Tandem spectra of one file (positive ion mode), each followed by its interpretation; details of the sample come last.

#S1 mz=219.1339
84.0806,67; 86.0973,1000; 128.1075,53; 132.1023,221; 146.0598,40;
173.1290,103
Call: Likely formula C9H18N2O4 ([M+H]+, ion C9H19N2O4+). (p = 0.98). tR 1.6 min.
Candidates for C9H18N2O4 [M+H]+, with the chance of each: 30% Serylleucine, CC(C)CC(NC(=O)C(N)CO)C(=O)O; 6% Ser-Ile, CCC(C)C(NC(=O)C(N)CO)C(=O)O; 64% not listed
Peak formulas, by exact mass: 84.0806 = C5H10N+ (loss of C4H9NO4); 86.0973 = C5H12N+ (loss of C4H7NO4); 128.1075 = C7H14NO+ (loss of C2H5NO3); 132.1023 = C6H14NO2+ (loss of C3H5NO2); 173.1290 = C8H17N2O2+ (loss of CH2O2)

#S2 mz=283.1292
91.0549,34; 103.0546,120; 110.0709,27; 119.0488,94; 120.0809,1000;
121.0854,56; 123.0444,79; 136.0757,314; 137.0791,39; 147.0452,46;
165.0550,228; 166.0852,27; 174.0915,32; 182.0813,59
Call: Likely formula C13H18N2O5 ([M+H]+, ion C13H19N2O5+). Class: Carboxylic acids and derivatives. (p = 0.96). tR 1.6 min.
Candidates for C13H18N2O5 [M+H]+, with the chance of each: 11% Thr-Tyr, CC(O)C(N)C(=O)NC(Cc1ccc(O)cc1)C(=O)O; 89% not listed
Peak formulas, by exact mass: 103.0546 = C8H7+ (loss of C5H12N2O5); 119.0488 = C8H7O+ (loss of C5H12N2O4); 120.0809 = C8H10N+ (loss of C5H9NO5); 123.0444 = C7H7O2+ (loss of C6H12N2O3); 136.0757 = C8H10NO+ (loss of C5H9NO4); 165.0550 = C9H9O3+ (loss of C4H10N2O2); 182.0813 = C9H12NO3+ (loss of C4H7NO2)

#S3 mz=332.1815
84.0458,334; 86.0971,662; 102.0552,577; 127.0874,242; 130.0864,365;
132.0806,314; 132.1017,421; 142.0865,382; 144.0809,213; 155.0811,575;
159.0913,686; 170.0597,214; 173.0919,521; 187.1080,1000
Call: Likely formula C14H25N3O6 ([M+H]+, ion C14H26N3O6+). (p = 0.97). tR 3.2 min.
Candidates for C14H25N3O6 [M+H]+, with the chance of each: 8% Glu-Ala-Ile, CCC(C)C(NC(=O)C(C)NC(=O)C(N)CCC(=O)O)C(=O)O; 3% Glu-Ala-Leu, CC(C)CC(NC(=O)C(C)NC(=O)C(N)CCC(=O)O)C(=O)O; 89% not listed
Peak formulas, by exact mass: 86.0971 = C5H12N+; 102.0552 = C4H8NO2+; 127.0874 = C6H11N2O+; 130.0864 = C6H12NO2+; 132.0806 = C9H10N+; 132.1017 = C6H14NO2+; 142.0865 = C7H12NO2+ (loss of C7H14N2O4); 144.0809 = C10H10N+ (loss of C4H16N2O6); 155.0811 = C7H11N2O2+ (loss of C7H15NO4); 159.0913 = C10H11N2+ (loss of C4H15NO6); 170.0597 = C11H8NO+ (loss of C3H18N2O5); 173.0919 = C7H13N2O3+ (loss of C7H13NO3); 187.1080 = C8H15N2O3+ (loss of C6H11NO3)

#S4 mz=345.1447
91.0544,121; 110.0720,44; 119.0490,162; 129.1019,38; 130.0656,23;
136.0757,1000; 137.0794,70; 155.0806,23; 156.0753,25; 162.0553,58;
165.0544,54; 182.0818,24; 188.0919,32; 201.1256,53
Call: [M+H]+ of C18H20N2O5. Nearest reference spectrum Tyr-Tyr, NC(Cc1ccc(O)cc1)C(=O)NC(Cc1ccc(O)cc1)C(=O)O; the fit is partial, so an isomer is as likely. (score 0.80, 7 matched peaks). tR 3.3 min.
Peak formulas, by exact mass: 91.0544 = C7H7+; 119.0490 = C8H7O+; 136.0757 = C8H10NO+; 162.0553 = C9H8NO2+ (loss of C9H13NO3); 165.0544 = C9H9O3+ (loss of C9H12N2O2); 182.0818 = C9H12NO3+ (loss of C9H9NO2)

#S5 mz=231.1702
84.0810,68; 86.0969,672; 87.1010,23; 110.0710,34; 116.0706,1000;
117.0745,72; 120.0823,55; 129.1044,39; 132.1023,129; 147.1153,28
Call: Likely formula C11H22N2O3 ([M+H]+, ion C11H23N2O3+). (p = 0.96). tR 3.3 min.
Peak formulas, by exact mass: 84.0810 = C5H10N+ (loss of C6H13NO3); 86.0969 = C5H12N+ (loss of C6H11NO3); 116.0706 = C5H10NO2+ (loss of C6H13NO); 132.1023 = C6H14NO2+ (loss of C5H9NO)

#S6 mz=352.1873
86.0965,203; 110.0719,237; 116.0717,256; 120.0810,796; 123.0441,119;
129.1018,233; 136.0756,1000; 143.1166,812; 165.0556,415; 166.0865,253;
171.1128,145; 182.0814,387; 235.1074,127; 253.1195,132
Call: Likely formula C17H25N3O5 ([M+H]+, ion C17H26N3O5+). (p = 0.96). tR 3.3 min.
Peak formulas, by exact mass: 86.0965 = C5H12N+; 110.0719 = C5H8N3+; 120.0810 = C8H10N+; 123.0441 = C7H7O2+; 129.1018 = C6H13N2O+; 136.0756 = C8H10NO+; 166.0865 = C9H12NO2+ (loss of C8H14N2O3); 171.1128 = C8H15N2O2+ (loss of C9H11NO3); 182.0814 = C9H12NO3+ (loss of C8H14N2O2); 235.1074 = C12H15N2O3+ (loss of C5H11NO2)

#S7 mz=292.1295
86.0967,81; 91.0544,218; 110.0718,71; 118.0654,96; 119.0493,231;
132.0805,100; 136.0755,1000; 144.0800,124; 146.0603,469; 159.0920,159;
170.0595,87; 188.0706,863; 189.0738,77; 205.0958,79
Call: Composition C14H18N3O4+; not identified further. (p = 0.99). tR 3.5 min.
Candidates for C14H17N3O4 [M+H]+, with the chance of each: 30% NC(CO)C(=O)NC(Cc1c[nH]c2ccccc12)C(=O)O; 3% Trp-Ser, NC(Cc1c[nH]c2ccccc12)C(=O)NC(CO)C(=O)O; 67% not listed
Peak formulas, by exact mass: 86.0967 = C5H12N+; 91.0544 = C7H7+; 110.0718 = C5H8N3+ (loss of C9H10O4); 118.0654 = C8H8N+ (loss of C6H10N2O4); 119.0493 = C8H7O+ (loss of C6H11N3O3); 132.0805 = C9H10N+ (loss of C5H8N2O4); 136.0755 = C8H10NO+ (loss of C6H8N2O3); 144.0800 = C10H10N+ (loss of C4H8N2O4); 146.0603 = C9H8NO+ (loss of C5H10N2O3); 159.0920 = C10H11N2+ (loss of C4H7NO4); 170.0595 = C11H8NO+ (loss of C3H10N2O3); 188.0706 = C11H10NO2+ (loss of C3H8N2O2)

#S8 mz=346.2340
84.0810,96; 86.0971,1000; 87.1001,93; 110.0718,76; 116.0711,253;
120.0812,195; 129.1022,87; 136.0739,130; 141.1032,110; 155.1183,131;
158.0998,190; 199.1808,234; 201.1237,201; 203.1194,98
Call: Likely formula C16H31N3O5 ([M+H]+, ion C16H32N3O5+). (p = 0.94). tR 3.5 min.
Peak formulas, by exact mass: 84.0810 = C5H10N+; 86.0971 = C5H12N+; 110.0718 = C5H8N3+; 116.0711 = C5H10NO2+; 120.0812 = C8H10N+; 129.1022 = C6H13N2O+; 155.1183 = C8H15N2O+ (loss of C8H17NO4); 199.1808 = C11H23N2O+ (loss of C5H9NO4); 201.1237 = C9H17N2O3+ (loss of C7H15NO2)

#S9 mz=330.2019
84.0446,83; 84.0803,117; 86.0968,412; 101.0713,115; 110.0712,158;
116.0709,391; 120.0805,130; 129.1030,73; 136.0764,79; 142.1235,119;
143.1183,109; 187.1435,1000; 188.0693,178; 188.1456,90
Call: Likely formula C15H27N3O5 ([M+H]+, ion C15H28N3O5+). (p = 0.95). tR 3.5 min.
Candidates for C15H27N3O5 [M+H]+, with the chance of each: 11% Thr-Ile-Pro, CCC(C)C(NC(=O)C(N)C(C)O)C(=O)N1CCCC1C(=O)O; 5% Thr-Leu-Pro, CC(C)CC(NC(=O)C(N)C(C)O)C(=O)N1CCCC1C(=O)O; 84% not listed
Peak formulas, by exact mass: 84.0446 = C4H6NO+; 84.0803 = C5H10N+; 86.0968 = C5H12N+; 101.0713 = C4H9N2O+; 110.0712 = C5H8N3+; 116.0709 = C5H10NO2+; 120.0805 = C8H10N+; 129.1030 = C6H13N2O+; 136.0764 = C8H10NO+ (loss of C7H18N2O4); 142.1235 = C8H16NO+ (loss of C7H12N2O4); 143.1183 = C7H15N2O+ (loss of C8H13NO4); 187.1435 = C9H19N2O2+ (loss of C6H9NO3)

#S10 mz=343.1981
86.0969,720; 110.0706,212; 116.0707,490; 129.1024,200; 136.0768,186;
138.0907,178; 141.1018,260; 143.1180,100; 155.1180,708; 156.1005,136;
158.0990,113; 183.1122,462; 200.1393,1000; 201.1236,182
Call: Likely formula C15H26N4O5 ([M+H]+, ion C15H27N4O5+). Class: Carboxylic acids and derivatives. (p = 0.96). tR 3.5 min.
Candidates for C15H26N4O5 [M+H]+, with the chance of each: 14% Asn-Ile-Pro, CCC(C)C(NC(=O)C(N)CC(N)=O)C(=O)N1CCCC1C(=O)O; 4% Asn-Leu-Pro, CC(C)CC(NC(=O)C(N)CC(N)=O)C(=O)N1CCCC1C(=O)O; 82% not listed
Peak formulas, by exact mass: 86.0969 = C5H12N+; 110.0706 = C5H8N3+; 116.0707 = C5H10NO2+; 129.1024 = C6H13N2O+; 138.0907 = C8H12NO+; 141.1018 = C7H13N2O+; 143.1180 = C7H15N2O+; 155.1180 = C8H15N2O+ (loss of C7H12N2O4); 183.1122 = C9H15N2O2+ (loss of C6H12N2O3); 200.1393 = C9H18N3O2+ (loss of C6H9NO3); 201.1236 = C9H17N2O3+ (loss of C6H10N2O2)

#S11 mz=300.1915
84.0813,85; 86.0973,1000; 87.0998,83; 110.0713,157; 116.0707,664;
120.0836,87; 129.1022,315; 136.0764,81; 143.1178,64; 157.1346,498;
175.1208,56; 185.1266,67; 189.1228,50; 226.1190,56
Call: Likely formula C14H25N3O4 ([M+H]+, ion C14H26N3O4+). (p = 0.96). tR 3.5 min.
Peak formulas, by exact mass: 84.0813 = C5H10N+; 86.0973 = C5H12N+; 110.0713 = C5H8N3+ (loss of C9H18O4); 116.0707 = C5H10NO2+ (loss of C9H16N2O2); 129.1022 = C6H13N2O+ (loss of C8H13NO3); 136.0764 = C8H10NO+ (loss of C6H16N2O3); 143.1178 = C7H15N2O+ (loss of C7H11NO3); 189.1228 = C8H17N2O3+ (loss of C6H9NO); 226.1190 = C10H16N3O3+ (loss of C4H10O)

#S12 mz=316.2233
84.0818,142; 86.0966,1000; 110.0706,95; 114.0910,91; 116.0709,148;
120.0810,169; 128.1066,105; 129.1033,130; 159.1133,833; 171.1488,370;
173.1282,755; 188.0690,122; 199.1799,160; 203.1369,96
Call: Likely formula C15H29N3O4 ([M+H]+, ion C15H30N3O4+). (p = 0.93). tR 3.5 min.
Peak formulas, by exact mass: 86.0966 = C5H12N+; 110.0706 = C5H8N3+; 114.0910 = C6H12NO+; 116.0709 = C5H10NO2+; 120.0810 = C8H10N+ (loss of C7H20N2O4); 128.1066 = C7H14NO+ (loss of C8H16N2O3); 159.1133 = C7H15N2O2+ (loss of C8H15NO2); 171.1488 = C9H19N2O+ (loss of C6H11NO3); 173.1282 = C8H17N2O2+ (loss of C7H13NO2); 199.1799 = C11H23N2O+ (loss of C4H7NO3)

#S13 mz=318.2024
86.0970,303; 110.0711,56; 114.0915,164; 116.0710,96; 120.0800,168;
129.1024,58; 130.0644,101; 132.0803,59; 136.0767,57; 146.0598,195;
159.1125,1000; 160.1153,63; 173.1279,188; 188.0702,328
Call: Likely formula C14H27N3O5 ([M+H]+, ion C14H28N3O5+). (p = 0.94). tR 3.6 min.
Peak formulas, by exact mass: 86.0970 = C5H12N+; 110.0711 = C5H8N3+; 114.0915 = C6H12NO+; 116.0710 = C5H10NO2+; 120.0800 = C8H10N+ (loss of C6H18N2O5); 129.1024 = C6H13N2O+ (loss of C8H15NO4); 130.0644 = C9H8N+ (loss of C5H20N2O5); 132.0803 = C9H10N+ (loss of C5H18N2O5); 146.0598 = C9H8NO+ (loss of C5H20N2O4); 159.1125 = C7H15N2O2+ (loss of C7H13NO3); 173.1279 = C8H17N2O2+ (loss of C6H11NO3)

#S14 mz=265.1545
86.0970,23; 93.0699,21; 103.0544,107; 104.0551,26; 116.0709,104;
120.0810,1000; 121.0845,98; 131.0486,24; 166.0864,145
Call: Likely formula C14H20N2O3 ([M+H]+, ion C14H21N2O3+). (p = 0.98). tR 3.6 min.
Peak formulas, by exact mass: 103.0544 = C8H7+ (loss of C6H14N2O3); 116.0709 = C5H10NO2+ (loss of C9H11NO); 120.0810 = C8H10N+ (loss of C6H11NO3); 166.0864 = C9H12NO2+ (loss of C5H9NO)

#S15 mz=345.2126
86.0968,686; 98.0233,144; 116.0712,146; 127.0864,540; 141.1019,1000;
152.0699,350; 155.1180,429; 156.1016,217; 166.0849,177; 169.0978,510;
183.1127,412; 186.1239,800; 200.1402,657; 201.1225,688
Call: Likely formula C15H28N4O5 ([M+H]+, ion C15H29N4O5+). (p = 0.97). tR 3.6 min.
Candidates for C15H28N4O5 [M+H]+, with the chance of each: 19% Asn-Val-Leu, CC(C)CC(NC(=O)C(NC(=O)C(N)CC(N)=O)C(C)C)C(=O)O; 5% Asn-Val-Ile, CCC(C)C(NC(=O)C(NC(=O)C(N)CC(N)=O)C(C)C)C(=O)O; 76% not listed
Peak formulas, by exact mass: 86.0968 = C5H12N+; 98.0233 = C4H4NO2+; 116.0712 = C5H10NO2+; 127.0864 = C6H11N2O+; 141.1019 = C7H13N2O+; 152.0699 = C8H10NO2+ (loss of C7H19N3O3); 155.1180 = C8H15N2O+ (loss of C7H14N2O4); 156.1016 = C8H14NO2+ (loss of C7H15N3O3); 166.0849 = C7H10N4O+•; 169.0978 = C8H13N2O2+ (loss of C7H16N2O3); 183.1127 = C9H15N2O2+ (loss of C6H14N2O3); 186.1239 = C8H16N3O2+ (loss of C7H13NO3); 200.1402 = C9H18N3O2+ (loss of C6H11NO3); 201.1225 = C9H17N2O3+ (loss of C6H12N2O2)

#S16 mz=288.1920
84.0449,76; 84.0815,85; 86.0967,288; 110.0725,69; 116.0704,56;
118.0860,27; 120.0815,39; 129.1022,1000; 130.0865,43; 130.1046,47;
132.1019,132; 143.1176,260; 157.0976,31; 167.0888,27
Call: Likely formula C13H25N3O4 ([M+H]+, ion C13H26N3O4+). (p = 0.94). tR 3.6 min.
Candidates for C13H25N3O4 [M+H]+, with the chance of each: 7% Gly-Ile-Val, CCC(C)C(NC(=O)CN)C(=O)NC(C(=O)O)C(C)C; 6% Gly-Val-Ile, CCC(C)C(NC(=O)C(NC(=O)CN)C(C)C)C(=O)O; 87% not listed
Peak formulas, by exact mass: 84.0449 = C4H6NO+; 84.0815 = C5H10N+; 86.0967 = C5H12N+; 116.0704 = C5H10NO2+ (loss of C8H16N2O2); 129.1022 = C6H13N2O+ (loss of C7H13NO3); 130.0865 = C6H12NO2+ (loss of C7H14N2O2); 132.1019 = C6H14NO2+ (loss of C7H12N2O2); 143.1176 = C7H15N2O+ (loss of C6H11NO3)

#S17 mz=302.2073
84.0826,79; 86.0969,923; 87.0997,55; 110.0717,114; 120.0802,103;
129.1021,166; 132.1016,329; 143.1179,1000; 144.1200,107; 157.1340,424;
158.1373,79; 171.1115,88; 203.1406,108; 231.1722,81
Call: Likely formula C14H27N3O4 ([M+H]+, ion C14H28N3O4+). (p = 0.95). tR 3.6 min.
Candidates for C14H27N3O4 [M+H]+, with the chance of each: 9% Ala-Val-Leu, CC(C)CC(NC(=O)C(NC(=O)C(C)N)C(C)C)C(=O)O; 6% Ala-Val-Ile, CCC(C)C(NC(=O)C(NC(=O)C(C)N)C(C)C)C(=O)O; 85% not listed
Peak formulas, by exact mass: 86.0969 = C5H12N+; 110.0717 = C5H8N3+ (loss of C9H20O4); 120.0802 = C8H10N+ (loss of C6H18N2O4); 129.1021 = C6H13N2O+ (loss of C8H15NO3); 132.1016 = C6H14NO2+ (loss of C8H14N2O2); 143.1179 = C7H15N2O+ (loss of C7H13NO3); 157.1340 = C8H17N2O+ (loss of C6H11NO3)

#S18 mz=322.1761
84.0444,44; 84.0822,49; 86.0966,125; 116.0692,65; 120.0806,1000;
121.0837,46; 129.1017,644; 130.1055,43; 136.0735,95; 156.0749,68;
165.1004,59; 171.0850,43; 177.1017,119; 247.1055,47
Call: Likely formula C16H23N3O4 ([M+H]+, ion C16H24N3O4+). (p = 0.96). tR 3.8 min.
Peak formulas, by exact mass: 84.0444 = C4H6NO+; 86.0966 = C5H12N+; 120.0806 = C8H10N+; 129.1017 = C6H13N2O+ (loss of C10H11NO3); 177.1017 = C10H13N2O+ (loss of C6H11NO3)

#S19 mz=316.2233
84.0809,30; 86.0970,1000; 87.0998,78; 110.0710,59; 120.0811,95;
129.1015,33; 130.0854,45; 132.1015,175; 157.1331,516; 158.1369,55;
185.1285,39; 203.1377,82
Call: Likely formula C15H29N3O4 ([M+H]+, ion C15H30N3O4+). (p = 0.96). tR 3.9 min.
Candidates for C15H29N3O4 [M+H]+, with the chance of each: 8% Ala-Ile-Ile, CCC(C)C(NC(=O)C(NC(=O)C(C)N)C(C)CC)C(=O)O; 6% Ala-Ile-Leu, CCC(C)C(NC(=O)C(C)N)C(=O)NC(CC(C)C)C(=O)O; 5% Ala-Leu-Ile, CCC(C)C(NC(=O)C(CC(C)C)NC(=O)C(C)N)C(=O)O; 3% Ala-Leu-Leu, CC(C)CC(NC(=O)C(CC(C)C)NC(=O)C(C)N)C(=O)O; 78% not listed
Peak formulas, by exact mass: 86.0970 = C5H12N+; 110.0710 = C5H8N3+; 120.0811 = C8H10N+ (loss of C7H20N2O4); 130.0854 = C6H12NO2+ (loss of C9H18N2O2); 132.1015 = C6H14NO2+ (loss of C9H16N2O2); 157.1331 = C8H17N2O+ (loss of C7H13NO3)

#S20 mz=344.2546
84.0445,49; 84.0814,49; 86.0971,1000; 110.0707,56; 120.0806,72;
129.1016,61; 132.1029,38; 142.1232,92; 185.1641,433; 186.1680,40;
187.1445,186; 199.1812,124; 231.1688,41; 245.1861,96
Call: Likely formula C17H33N3O4 ([M+H]+, ion C17H34N3O4+). (p = 0.94). tR 4.0 min.
Peak formulas, by exact mass: 84.0445 = C4H6NO+; 84.0814 = C5H10N+; 86.0971 = C5H12N+; 110.0707 = C5H8N3+; 120.0806 = C8H10N+; 129.1016 = C6H13N2O+; 142.1232 = C8H16NO+; 185.1641 = C10H21N2O+ (loss of C7H13NO3); 187.1445 = C9H19N2O2+ (loss of C8H15NO2); 199.1812 = C11H23N2O+ (loss of C6H11NO3); 245.1861 = C12H25N2O3+ (loss of C5H9NO)

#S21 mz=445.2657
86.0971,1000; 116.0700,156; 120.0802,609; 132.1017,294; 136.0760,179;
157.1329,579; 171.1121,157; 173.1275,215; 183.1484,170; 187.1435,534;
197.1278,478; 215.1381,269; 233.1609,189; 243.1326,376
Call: Likely formula C20H36N4O7 ([M+H]+, ion C20H37N4O7+). (p = 0.92). tR 4.1 min.
Peak formulas, by exact mass: 86.0971 = C5H12N+; 116.0700 = C5H10NO2+; 120.0802 = C8H10N+; 132.1017 = C6H14NO2+; 136.0760 = C8H10NO+; 157.1329 = C8H17N2O+; 171.1121 = C8H15N2O2+; 173.1275 = C8H17N2O2+; 183.1484 = C10H19N2O+; 187.1435 = C9H19N2O2+; 197.1278 = C10H17N2O2+; 215.1381 = C10H19N2O3+; 233.1609 = C9H21N4O3+

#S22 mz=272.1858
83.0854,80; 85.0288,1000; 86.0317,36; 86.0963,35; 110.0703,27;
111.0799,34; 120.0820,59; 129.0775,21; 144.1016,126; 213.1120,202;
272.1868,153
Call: Level 3: CAR 7:1 | C14H25NO4 | [M+H]+. tR 4.1 min.
Peak formulas, by exact mass: 83.0854 = C6H11+ (loss of C8H15NO4); 85.0288 = C4H5O2+ (loss of C10H21NO2); 144.1016 = C7H14NO2+ (loss of C7H12O2); 213.1120 = C11H17O4+ (loss of C3H9N); 272.1868 = C14H26NO4+ (precursor)

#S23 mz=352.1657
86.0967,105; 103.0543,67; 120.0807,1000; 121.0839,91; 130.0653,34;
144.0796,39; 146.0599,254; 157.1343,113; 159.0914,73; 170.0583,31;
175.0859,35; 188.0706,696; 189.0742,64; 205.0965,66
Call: Putatively H-phe-trp-oh (C20H21N3O3, [M+H]+): NC(Cc1ccccc1)C(=O)NC(Cc1c[nH]c2ccccc12)C(=O)O. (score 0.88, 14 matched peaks). tR 4.2 min.
Peak formulas, by exact mass: 86.0967 = C5H12N+; 103.0543 = C8H7+; 120.0807 = C8H10N+ phenylalanine immonium; 130.0653 = C9H8N+ indolylmethyl (quinolinium); 146.0599 = C9H8NO+; 159.0914 = C10H11N2+ tryptophan immonium; 175.0859 = C10H11N2O+ (loss of C10H11NO2); 188.0706 = C11H10NO2+ (piece *C(Cc1c[nH]c2ccccc12)C(=O)O); 205.0965 = C11H13N2O2+ (piece *NC(Cc1c[nH]c2ccccc12)C(=O)O)

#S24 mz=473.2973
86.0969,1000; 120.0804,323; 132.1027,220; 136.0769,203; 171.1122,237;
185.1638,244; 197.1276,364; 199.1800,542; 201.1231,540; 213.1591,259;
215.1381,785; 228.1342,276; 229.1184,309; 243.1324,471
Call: Likely formula C22H40N4O7 ([M+H]+, ion C22H41N4O7+). (p = 0.92). tR 4.2 min.
Peak formulas, by exact mass: 86.0969 = C5H12N+; 120.0804 = C8H10N+; 132.1027 = C6H14NO2+; 171.1122 = C8H15N2O2+; 197.1276 = C10H17N2O2+; 199.1800 = C11H23N2O+; 201.1231 = C9H17N2O3+; 213.1591 = C11H21N2O2+; 215.1381 = C10H19N2O3+; 228.1342 = C10H18N3O3+; 229.1184 = C10H17N2O4+

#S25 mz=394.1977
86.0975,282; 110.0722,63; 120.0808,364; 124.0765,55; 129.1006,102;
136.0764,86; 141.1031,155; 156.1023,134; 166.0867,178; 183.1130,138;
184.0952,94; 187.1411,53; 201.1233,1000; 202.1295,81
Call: Likely formula C19H27N3O6 ([M+H]+, ion C19H28N3O6+). Class: Polypeptides. (p = 0.96). tR 4.2 min.
Candidates for C19H27N3O6 [M+H]+, with the chance of each: 52% Asp-Ile-Phe, CCC(C)C(NC(=O)C(N)CC(=O)O)C(=O)NC(Cc1ccccc1)C(=O)O; 7% Asp-Leu-Phe, CC(C)CC(NC(=O)C(N)CC(=O)O)C(=O)NC(Cc1ccccc1)C(=O)O; 41% not listed
Peak formulas, by exact mass: 120.0808 = C8H10N+; 124.0765 = C7H10NO+; 136.0764 = C8H10NO+; 141.1031 = C7H13N2O+; 156.1023 = C8H14NO2+; 166.0867 = C9H12NO2+; 183.1130 = C9H15N2O2+; 201.1233 = C9H17N2O3+ (loss of C10H11NO3)

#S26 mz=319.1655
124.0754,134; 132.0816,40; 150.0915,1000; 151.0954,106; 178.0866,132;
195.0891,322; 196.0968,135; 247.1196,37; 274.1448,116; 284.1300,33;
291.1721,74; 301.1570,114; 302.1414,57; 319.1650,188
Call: Composition C17H23N2O4+; not identified further. (p = 0.93). tR 4.3 min.
Peak formulas, by exact mass: 124.0754 = C7H10NO+ (loss of C10H13NO3); 150.0915 = C9H12NO+ (loss of C8H11NO3); 178.0866 = C10H12NO2+ (loss of C7H11NO2); 195.0891 = C10H13NO3+•; 196.0968 = C10H14NO3+ (loss of C7H9NO); 274.1448 = C16H20NO3+ (loss of CH3NO); 319.1650 = C17H23N2O4+ (precursor)

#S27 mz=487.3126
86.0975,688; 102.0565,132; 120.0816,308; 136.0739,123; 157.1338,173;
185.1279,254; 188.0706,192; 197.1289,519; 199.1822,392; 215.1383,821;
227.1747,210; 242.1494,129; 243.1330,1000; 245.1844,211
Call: Likely formula C23H42N4O7 ([M+H]+, ion C23H43N4O7+). (p = 0.91). tR 4.3 min.
Peak formulas, by exact mass: 120.0816 = C8H10N+; 157.1338 = C8H17N2O+; 185.1279 = C9H17N2O2+; 188.0706 = C11H10NO2+; 197.1289 = C10H17N2O2+; 215.1383 = C10H19N2O3+; 227.1747 = C12H23N2O2+; 242.1494 = C11H20N3O3+; 243.1330 = C11H19N2O4+

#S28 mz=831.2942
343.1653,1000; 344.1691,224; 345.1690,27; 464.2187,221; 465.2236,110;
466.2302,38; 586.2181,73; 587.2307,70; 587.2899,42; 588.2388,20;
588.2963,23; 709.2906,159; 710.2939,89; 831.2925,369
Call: Not annotated. tR 4.3 min.

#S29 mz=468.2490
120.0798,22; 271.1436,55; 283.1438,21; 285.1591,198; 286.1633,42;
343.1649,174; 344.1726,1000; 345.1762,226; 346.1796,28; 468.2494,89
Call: Composition C26H34N3O5+; not identified further. May be an in-source fragment. (p = 0.92). tR 4.5 min.
Peak formulas, by exact mass: 271.1436 = C16H19N2O2+ (loss of C10H15NO3); 285.1591 = C17H21N2O2+ (loss of C9H13NO3); 343.1649 = C19H23N2O4+ (loss of C7H11NO); 344.1726 = C19H24N2O4+•; 468.2494 = C26H34N3O5+ (precursor)

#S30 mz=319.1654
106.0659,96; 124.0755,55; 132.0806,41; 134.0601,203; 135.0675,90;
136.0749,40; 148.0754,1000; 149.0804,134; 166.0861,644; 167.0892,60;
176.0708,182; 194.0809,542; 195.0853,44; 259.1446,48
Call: Likely formula C17H22N2O4 ([M+H]+, ion C17H23N2O4+). (p = 0.88). tR 4.6 min.
Peak formulas, by exact mass: 106.0659 = C7H8N+; 124.0755 = C7H10NO+ (loss of C10H13NO3); 132.0806 = C9H10N+ (loss of C8H13NO4); 134.0601 = C8H8NO+ (loss of C9H15NO3); 148.0754 = C9H10NO+ (loss of C8H13NO3); 166.0861 = C9H12NO2+ (loss of C8H11NO2); 176.0708 = C10H10NO2+ (loss of C7H13NO2); 194.0809 = C10H12NO3+ (loss of C7H11NO); 259.1446 = C15H19N2O2+ (loss of C2H4O2)

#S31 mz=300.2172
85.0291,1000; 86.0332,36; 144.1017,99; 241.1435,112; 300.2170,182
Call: Lipid: CAR 9:1 (C16H29NO4, [M+H]+). tR 4.7 min.
Peak formulas, by exact mass: 85.0291 = C4H5O2+; 144.1017 = C7H14NO2+ (loss of C9H16O2); 241.1435 = C13H21O4+ (loss of C3H9N); 300.2170 = C16H30NO4+ (precursor)

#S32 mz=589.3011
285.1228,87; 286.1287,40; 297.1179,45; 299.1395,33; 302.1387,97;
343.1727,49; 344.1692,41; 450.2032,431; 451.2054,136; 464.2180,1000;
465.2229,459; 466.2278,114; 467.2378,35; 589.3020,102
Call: Likely formula C33H40N4O6 ([M+H]+, ion C33H41N4O6+). (p = 0.99). tR 5.0 min.
Candidates for C33H40N4O6 [M+H]+, with the chance of each: 13% CC=C1C(=CC2=NC(=Cc3[nH]c(CC4NC(=O)C(CC)=C4C)c(C)c3CCC(=O)O)C(CCC(=O)O)=C2C)NC(=O)C1C (in silico); 87% not listed
Peak formulas, by exact mass: 285.1228 = C16H17N2O3+; 302.1387 = C17H20NO4+; 450.2032 = C25H28N3O5+ (loss of C8H13NO); 464.2180 = C26H30N3O5+ (loss of C7H11NO); 589.3020 = C33H41N4O6+ (precursor)

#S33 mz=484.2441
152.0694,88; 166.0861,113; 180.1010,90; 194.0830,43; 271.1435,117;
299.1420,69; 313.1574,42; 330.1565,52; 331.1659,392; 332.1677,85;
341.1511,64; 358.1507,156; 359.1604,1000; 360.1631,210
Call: Composition C26H34N3O6+; not identified further. (p = 0.98). tR 5.0 min.
Peak formulas, by exact mass: 166.0861 = C9H12NO2+; 180.1010 = C10H14NO2+; 271.1435 = C16H19N2O2+; 313.1574 = C23H21O+ (loss of C3H13N3O5); 331.1659 = C18H23N2O4+ (loss of C8H11NO2); 358.1507 = C19H22N2O5+•; 359.1604 = C19H23N2O5+ (loss of C7H11NO)

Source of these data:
Organism: Kyphosus vaigiensis
Acquired on: maXis
Preparation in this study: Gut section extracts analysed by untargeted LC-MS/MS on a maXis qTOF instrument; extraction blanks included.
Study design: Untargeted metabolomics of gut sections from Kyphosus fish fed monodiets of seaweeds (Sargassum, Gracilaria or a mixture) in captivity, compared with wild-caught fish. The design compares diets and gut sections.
Material: hindgut
Setting: farmed
Treatment: Gracilaria diet
Title: Kyphosid gut samples from Kona monodiet trials Feb 2020
MassIVE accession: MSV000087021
